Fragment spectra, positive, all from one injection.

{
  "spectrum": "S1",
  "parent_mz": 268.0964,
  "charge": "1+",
  "ms2": {"87.044": [1, "C4H7O2+"],"101.059": 1,"120.877": 1,"121.973": 1,"125.866": 1,"184.112": [6, "C13H14N+ (loss of C3O3)"],"186.113": 1,"212.107": [21, "C14H14NO+ (loss of C2O2)"],"242.020": 1,"268.097": [100, "C16H14NO3+ (precursor)"]}
}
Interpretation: Composition C16H14NO3+; not identified further. Class: Coumarins and derivatives. (p = 0.96). Elutes at 377 s.
Possible structures (probability): Coumarin 343, O=C(O)c1cc2cc3c4c(c2oc1=O)CCCN4CCC3 as [M+H-H2O]+: 0.30; 1-(4-methoxyphenyl)-4-phenylazetidine-2,3-dione, COc1ccc(N2C(=O)C(=O)C2c2ccccc2)cc1 as [M+H]+: 0.03; other: 0.67

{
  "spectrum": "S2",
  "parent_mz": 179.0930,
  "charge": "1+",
  "ms2": {"95.060": [25, "C5H7N2+ (loss of C3H4N2O)"],"96.056": 3,"110.071": 3,"120.056": [6, "C6H6N3+ (loss of C2H5NO)"],"133.065": 3,"137.082": [100, "C6H9N4+ (loss of C2H2O)"],"138.066": 2,"161.060": 12,"161.082": 2,"179.093": [18, "C8H11N4O+ (precursor)"]}
}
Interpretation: Composition C8H11N4O+; not identified further. (p = 1.00). Elutes at 378 s.

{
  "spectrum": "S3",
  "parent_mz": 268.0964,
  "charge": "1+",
  "ms2": {"128.161": 1,"172.096": 2,"184.112": [6, "C13H14N+ (loss of C3O3)"],"186.113": 2,"195.123": 2,"212.107": [17, "C14H14NO+ (loss of C2O2)"],"268.097": [100, "C16H14NO3+ (precursor)"]}
}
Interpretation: Composition C16H14NO3+; not identified further. Class: Coumarins and derivatives. (p = 0.99). Elutes at 382 s.
Possible structures for C16H15NO4 [M+H-H2O]+ (probability): Coumarin 343, O=C(O)c1cc2cc3c4c(c2oc1=O)CCCN4CCC3: 0.30; other: 0.70

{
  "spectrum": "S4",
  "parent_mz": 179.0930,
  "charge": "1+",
  "ms2": {"95.060": [24, "C5H7N2+ (loss of C3H4N2O)"],"96.056": 4,"97.040": 1,"110.071": 3,"120.056": [7, "C6H6N3+ (loss of C2H5NO)"],"137.082": [100, "C6H9N4+ (loss of C2H2O)"],"138.067": 3,"161.060": 1,"161.083": 2,"179.093": [16, "C8H11N4O+ (precursor)"]}
}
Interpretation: Composition C8H11N4O+; not identified further. (p = 1.00). Elutes at 385 s.

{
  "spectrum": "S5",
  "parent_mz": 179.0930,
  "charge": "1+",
  "ms2": {"95.061": [23, "C5H7N2+ (loss of C3H4N2O)"],"96.056": 3,"97.039": 2,"110.071": 3,"120.056": 4,"137.082": [100, "C6H9N4+ (loss of C2H2O)"],"138.066": 1,"161.083": 3,"179.093": [14, "C8H11N4O+ (precursor)"]}
}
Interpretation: Composition C8H11N4O+; not identified further. (p = 1.00). Elutes at 396 s.

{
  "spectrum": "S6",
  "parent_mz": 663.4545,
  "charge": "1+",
  "ms2": {"327.079": 26,"383.141": [42, "C22H24O4P+"],"395.840": 2,"437.970": 2,"439.203": [56, "C26H32O4P+"],"439.263": 2,"495.266": [100, "C30H40O4P+"],"551.329": [64, "C34H48O4P+"],"607.393": [36, "C38H56O4P+ (loss of C4H8)"],"663.455": [9, "C42H64O4P+ (precursor)"]}
}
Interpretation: Level 2: Tris(2,4-di-tert-butylphenyl)phosphate | C42H63O4P | [M+H]+ | CC(C)(C)c1ccc(OP(=O)(Oc2ccc(C(C)(C)C)cc2C(C)(C)C)Oc2ccc(C(C)(C)C)cc2C(C)(C)C)c(C(C)(C)C)c1. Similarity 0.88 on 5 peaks. Elutes at 401 s.

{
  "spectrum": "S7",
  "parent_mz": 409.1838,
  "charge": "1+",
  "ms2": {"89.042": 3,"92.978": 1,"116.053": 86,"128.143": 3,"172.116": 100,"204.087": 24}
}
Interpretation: Unassigned. Elutes at 403 s.

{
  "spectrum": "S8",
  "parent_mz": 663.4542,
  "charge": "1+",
  "ms2": {"327.079": 23,"383.141": [37, "C22H24O4P+"],"439.204": [61, "C26H32O4P+"],"495.267": [100, "C30H40O4P+"],"551.329": [51, "C34H48O4P+"],"551.416": 1,"607.391": [28, "C38H56O4P+ (loss of C4H8)"],"663.453": [8, "C42H64O4P+ (precursor)"]}
}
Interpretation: [M+H]+ of Tris(2,4-di-tert-butylphenyl)phosphate (C42H63O4P); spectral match. CC(C)(C)c1ccc(OP(=O)(Oc2ccc(C(C)(C)C)cc2C(C)(C)C)Oc2ccc(C(C)(C)C)cc2C(C)(C)C)c(C(C)(C)C)c1. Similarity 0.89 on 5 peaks. Elutes at 406 s.

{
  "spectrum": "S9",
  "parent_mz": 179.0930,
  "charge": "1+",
  "ms2": {"95.060": [28, "C5H7N2+ (loss of C3H4N2O)"],"96.056": 4,"97.040": 2,"110.071": 4,"120.056": [7, "C6H6N3+ (loss of C2H5NO)"],"137.082": [100, "C6H9N4+ (loss of C2H2O)"],"138.066": 3,"161.082": 4,"179.093": [17, "C8H11N4O+ (precursor)"]}
}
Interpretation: Composition C8H11N4O+; not identified further. (p = 1.00). Elutes at 407 s.

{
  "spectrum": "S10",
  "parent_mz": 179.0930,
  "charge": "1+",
  "ms2": {"95.060": [23, "C5H7N2+ (loss of C3H4N2O)"],"96.055": 4,"97.040": 2,"110.071": 2,"120.056": [6, "C6H6N3+ (loss of C2H5NO)"],"137.082": [100, "C6H9N4+ (loss of C2H2O)"],"138.067": 3,"161.083": [4, "C8H9N4+ (loss of H2O)"],"179.093": [21, "C8H11N4O+ (precursor)"]}
}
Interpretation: Composition C8H11N4O+; not identified further. (p = 1.00). Elutes at 412 s.

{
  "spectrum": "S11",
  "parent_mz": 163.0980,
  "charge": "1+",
  "ms2": {"81.045": [40, "C4H5N2+ (loss of C4H6N2)"],"82.053": 37,"95.060": [11, "C5H7N2+ (loss of C3H4N2)"],"97.076": [5, "C5H9N2+ (loss of C3H2N2)"],"98.071": [5, "C4H8N3+ (loss of C4H3N)"],"122.071": [100, "C6H8N3+ (loss of C2H3N)"],"123.079": [33, "C6H9N3+•"],"136.087": [30, "C7H10N3+ (loss of HCN)"],"140.082": 23,"163.098": [83, "C8H11N4+ (precursor)"]}
}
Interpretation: Composition C8H11N4+; not identified further. (p = 1.00). Elutes at 417 s.

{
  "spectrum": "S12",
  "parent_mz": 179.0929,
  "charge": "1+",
  "ms2": {"95.060": [25, "C5H7N2+ (loss of C3H4N2O)"],"96.056": [5, "C4H6N3+ (loss of C4H5NO)"],"97.040": 1,"110.071": 3,"120.056": [7, "C6H6N3+ (loss of C2H5NO)"],"136.087": 1,"137.082": [100, "C6H9N4+ (loss of C2H2O)"],"138.066": 3,"161.082": 3,"179.093": [15, "C8H11N4O+ (precursor)"]}
}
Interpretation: Composition C8H11N4O+; not identified further. (p = 1.00). Elutes at 419 s.

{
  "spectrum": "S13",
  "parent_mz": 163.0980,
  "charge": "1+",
  "ms2": {"81.045": [34, "C4H5N2+ (loss of C4H6N2)"],"82.053": 36,"95.060": [11, "C5H7N2+ (loss of C3H4N2)"],"97.076": [6, "C5H9N2+ (loss of C3H2N2)"],"98.071": [6, "C4H8N3+ (loss of C4H3N)"],"122.071": [100, "C6H8N3+ (loss of C2H3N)"],"123.079": [36, "C6H9N3+•"],"136.087": [38, "C7H10N3+ (loss of HCN)"],"140.082": 25,"163.098": [87, "C8H11N4+ (precursor)"]}
}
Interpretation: Composition C8H11N4+; not identified further. (p = 1.00). Elutes at 424 s.

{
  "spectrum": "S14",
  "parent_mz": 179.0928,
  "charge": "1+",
  "ms2": {"81.045": 1,"95.060": [22, "C5H7N2+ (loss of C3H4N2O)"],"96.056": 3,"97.040": 2,"110.071": [4, "C5H8N3+ (loss of C3H3NO)"],"120.056": [5, "C6H6N3+ (loss of C2H5NO)"],"137.082": [100, "C6H9N4+ (loss of C2H2O)"],"138.066": 2,"161.082": 3,"179.093": [17, "C8H11N4O+ (precursor)"]}
}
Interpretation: Composition C8H11N4O+; not identified further. (p = 1.00). Elutes at 425 s.

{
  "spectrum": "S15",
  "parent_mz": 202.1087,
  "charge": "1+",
  "ms2": {"79.029": [4, "C4H3N2+"],"93.044": [6, "C5H5N2+"],"119.061": 2,"120.056": [15, "C6H6N3+ (loss of C4H6N2)"],"121.063": 3,"134.071": 4,"161.082": [100, "C8H9N4+ (loss of C2H3N)"],"162.090": 1,"179.093": 16,"202.109": [16, "C10H12N5+ (precursor)"]}
}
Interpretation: Composition C10H12N5+; not identified further. (p = 1.00). Elutes at 428 s.

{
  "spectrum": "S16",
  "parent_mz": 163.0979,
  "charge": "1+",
  "ms2": {"81.045": [39, "C4H5N2+ (loss of C4H6N2)"],"82.053": 35,"95.060": [10, "C5H7N2+ (loss of C3H4N2)"],"97.076": [6, "C5H9N2+ (loss of C3H2N2)"],"98.071": [6, "C4H8N3+ (loss of C4H3N)"],"122.071": [100, "C6H8N3+ (loss of C2H3N)"],"123.079": [32, "C6H9N3+•"],"136.087": [31, "C7H10N3+ (loss of HCN)"],"140.082": 23,"163.098": [81, "C8H11N4+ (precursor)"]}
}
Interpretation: Composition C8H11N4+; not identified further. (p = 1.00). Elutes at 429 s.

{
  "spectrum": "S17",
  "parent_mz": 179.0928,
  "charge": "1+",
  "ms2": {"95.060": [25, "C5H7N2+ (loss of C3H4N2O)"],"96.056": 3,"97.040": 2,"110.071": 4,"120.056": [6, "C6H6N3+ (loss of C2H5NO)"],"122.072": 1,"137.082": [100, "C6H9N4+ (loss of C2H2O)"],"138.066": 3,"161.082": 2,"179.093": [16, "C8H11N4O+ (precursor)"]}
}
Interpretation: Composition C8H11N4O+; not identified further. (p = 1.00). Elutes at 430 s.

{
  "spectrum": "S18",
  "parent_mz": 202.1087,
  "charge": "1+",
  "ms2": {"79.029": 4,"93.045": [5, "C5H5N2+"],"119.061": 2,"120.056": [15, "C6H6N3+ (loss of C4H6N2)"],"121.063": 3,"132.970": 2,"134.071": 3,"161.082": [100, "C8H9N4+ (loss of C2H3N)"],"179.093": 14,"202.109": [14, "C10H12N5+ (precursor)"]}
}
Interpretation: Composition C10H12N5+; not identified further. (p = 1.00). Elutes at 433 s.

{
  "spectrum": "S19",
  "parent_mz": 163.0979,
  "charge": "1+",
  "ms2": {"81.045": [35, "C4H5N2+ (loss of C4H6N2)"],"82.053": 35,"95.060": [12, "C5H7N2+ (loss of C3H4N2)"],"97.076": [6, "C5H9N2+ (loss of C3H2N2)"],"98.071": [5, "C4H8N3+ (loss of C4H3N)"],"122.071": [100, "C6H8N3+ (loss of C2H3N)"],"123.079": [33, "C6H9N3+•"],"136.087": [33, "C7H10N3+ (loss of HCN)"],"140.082": 22,"163.098": [81, "C8H11N4+ (precursor)"]}
}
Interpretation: Composition C8H11N4+; not identified further. (p = 1.00). Elutes at 434 s.

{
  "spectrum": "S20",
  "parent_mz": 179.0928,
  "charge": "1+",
  "ms2": {"81.045": 2,"95.060": [25, "C5H7N2+ (loss of C3H4N2O)"],"96.056": [5, "C4H6N3+ (loss of C4H5NO)"],"97.040": 2,"110.071": 4,"120.055": [6, "C6H6N3+ (loss of C2H5NO)"],"137.082": [100, "C6H9N4+ (loss of C2H2O)"],"138.066": 3,"161.083": [5, "C8H9N4+ (loss of H2O)"],"179.093": [17, "C8H11N4O+ (precursor)"]}
}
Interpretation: Composition C8H11N4O+; not identified further. (p = 1.00). Elutes at 436 s.

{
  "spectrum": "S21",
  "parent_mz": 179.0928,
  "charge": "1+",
  "ms2": {"81.045": 2,"95.060": [22, "C5H7N2+ (loss of C3H4N2O)"],"96.056": [5, "C4H6N3+ (loss of C4H5NO)"],"110.071": 3,"120.055": [6, "C6H6N3+ (loss of C2H5NO)"],"122.071": 2,"137.082": [100, "C6H9N4+ (loss of C2H2O)"],"138.066": 3,"161.082": 3,"179.093": [16, "C8H11N4O+ (precursor)"]}
}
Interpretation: Composition C8H11N4O+; not identified further. (p = 1.00). Elutes at 441 s.

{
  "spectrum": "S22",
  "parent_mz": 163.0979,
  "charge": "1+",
  "ms2": {"81.045": [36, "C4H5N2+ (loss of C4H6N2)"],"82.053": 36,"95.060": [10, "C5H7N2+ (loss of C3H4N2)"],"97.076": [6, "C5H9N2+ (loss of C3H2N2)"],"98.071": [6, "C4H8N3+ (loss of C4H3N)"],"122.071": [100, "C6H8N3+ (loss of C2H3N)"],"123.079": [35, "C6H9N3+•"],"136.087": [38, "C7H10N3+ (loss of HCN)"],"140.082": 24,"163.098": [84, "C8H11N4+ (precursor)"]}
}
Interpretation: Composition C8H11N4+; not identified further. (p = 1.00). Elutes at 444 s.

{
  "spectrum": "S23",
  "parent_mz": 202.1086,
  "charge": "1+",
  "ms2": {"79.029": [4, "C4H3N2+"],"93.045": [5, "C5H5N2+"],"119.060": 2,"120.056": [17, "C6H6N3+ (loss of C4H6N2)"],"121.063": 5,"132.969": 1,"134.071": 4,"161.082": [100, "C8H9N4+ (loss of C2H3N)"],"179.093": 14,"202.109": [15, "C10H12N5+ (precursor)"]}
}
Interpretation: Composition C10H12N5+; not identified further. (p = 1.00). Elutes at 444 s.

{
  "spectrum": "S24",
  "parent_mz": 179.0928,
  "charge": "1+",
  "ms2": {"81.045": 2,"95.060": [24, "C5H7N2+ (loss of C3H4N2O)"],"96.056": 4,"97.040": 2,"110.071": [4, "C5H8N3+ (loss of C3H3NO)"],"120.056": [6, "C6H6N3+ (loss of C2H5NO)"],"137.082": [100, "C6H9N4+ (loss of C2H2O)"],"138.066": 2,"161.082": [4, "C8H9N4+ (loss of H2O)"],"179.093": [19, "C8H11N4O+ (precursor)"]}
}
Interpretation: Composition C8H11N4O+; not identified further. (p = 1.00). Elutes at 446 s.

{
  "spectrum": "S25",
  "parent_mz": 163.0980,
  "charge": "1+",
  "ms2": {"81.045": [36, "C4H5N2+ (loss of C4H6N2)"],"82.053": 35,"95.060": [9, "C5H7N2+ (loss of C3H4N2)"],"97.076": [7, "C5H9N2+ (loss of C3H2N2)"],"98.071": [4, "C4H8N3+ (loss of C4H3N)"],"122.071": [100, "C6H8N3+ (loss of C2H3N)"],"123.079": [29, "C6H9N3+•"],"136.087": [35, "C7H10N3+ (loss of HCN)"],"140.082": 23,"163.098": [76, "C8H11N4+ (precursor)"]}
}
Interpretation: Composition C8H11N4+; not identified further. (p = 1.00). Elutes at 449 s.

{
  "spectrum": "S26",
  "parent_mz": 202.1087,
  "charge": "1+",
  "ms2": {"79.029": 3,"93.045": [6, "C5H5N2+"],"95.060": 2,"119.060": 3,"120.056": [14, "C6H6N3+ (loss of C4H6N2)"],"121.063": 4,"134.071": [4, "C7H8N3+ (loss of C3H4N2)"],"161.082": [100, "C8H9N4+ (loss of C2H3N)"],"179.093": 14,"202.109": [18, "C10H12N5+ (precursor)"]}
}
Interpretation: Composition C10H12N5+; not identified further. (p = 1.00). Elutes at 451 s.

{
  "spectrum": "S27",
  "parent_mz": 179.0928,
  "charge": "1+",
  "ms2": {"81.045": 2,"95.060": [24, "C5H7N2+ (loss of C3H4N2O)"],"96.056": [4, "C4H6N3+ (loss of C4H5NO)"],"97.040": 3,"110.071": 3,"120.056": [6, "C6H6N3+ (loss of C2H5NO)"],"137.082": [100, "C6H9N4+ (loss of C2H2O)"],"138.066": 3,"161.082": 3,"179.093": [18, "C8H11N4O+ (precursor)"]}
}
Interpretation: Composition C8H11N4O+; not identified further. (p = 1.00). Elutes at 451 s.

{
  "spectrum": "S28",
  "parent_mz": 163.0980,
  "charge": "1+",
  "ms2": {"81.045": [36, "C4H5N2+ (loss of C4H6N2)"],"82.053": 35,"95.060": [12, "C5H7N2+ (loss of C3H4N2)"],"97.076": [7, "C5H9N2+ (loss of C3H2N2)"],"98.071": [6, "C4H8N3+ (loss of C4H3N)"],"122.071": [100, "C6H8N3+ (loss of C2H3N)"],"123.079": [32, "C6H9N3+•"],"136.087": [38, "C7H10N3+ (loss of HCN)"],"140.082": 21,"163.098": [87, "C8H11N4+ (precursor)"]}
}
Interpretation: Composition C8H11N4+; not identified further. (p = 1.00). Elutes at 454 s.

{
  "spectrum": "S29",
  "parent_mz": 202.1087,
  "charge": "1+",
  "ms2": {"79.029": [5, "C4H3N2+"],"93.045": [6, "C5H5N2+"],"95.060": 2,"119.060": 2,"120.056": [16, "C6H6N3+ (loss of C4H6N2)"],"121.064": 3,"134.071": 4,"161.082": [100, "C8H9N4+ (loss of C2H3N)"],"179.093": 14,"202.108": [14, "C10H12N5+ (precursor)"]}
}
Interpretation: Composition C10H12N5+; not identified further. (p = 1.00). Elutes at 456 s.

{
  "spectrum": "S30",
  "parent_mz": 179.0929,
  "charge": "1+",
  "ms2": {"95.060": [24, "C5H7N2+ (loss of C3H4N2O)"],"96.056": 3,"97.040": 3,"110.071": [4, "C5H8N3+ (loss of C3H3NO)"],"120.056": [7, "C6H6N3+ (loss of C2H5NO)"],"137.082": [100, "C6H9N4+ (loss of C2H2O)"],"138.066": 2,"138.103": 2,"161.083": 4,"179.093": [16, "C8H11N4O+ (precursor)"]}
}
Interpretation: Composition C8H11N4O+; not identified further. (p = 1.00). Elutes at 456 s.

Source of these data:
Mass spectrometer: Q Exactive
Sample: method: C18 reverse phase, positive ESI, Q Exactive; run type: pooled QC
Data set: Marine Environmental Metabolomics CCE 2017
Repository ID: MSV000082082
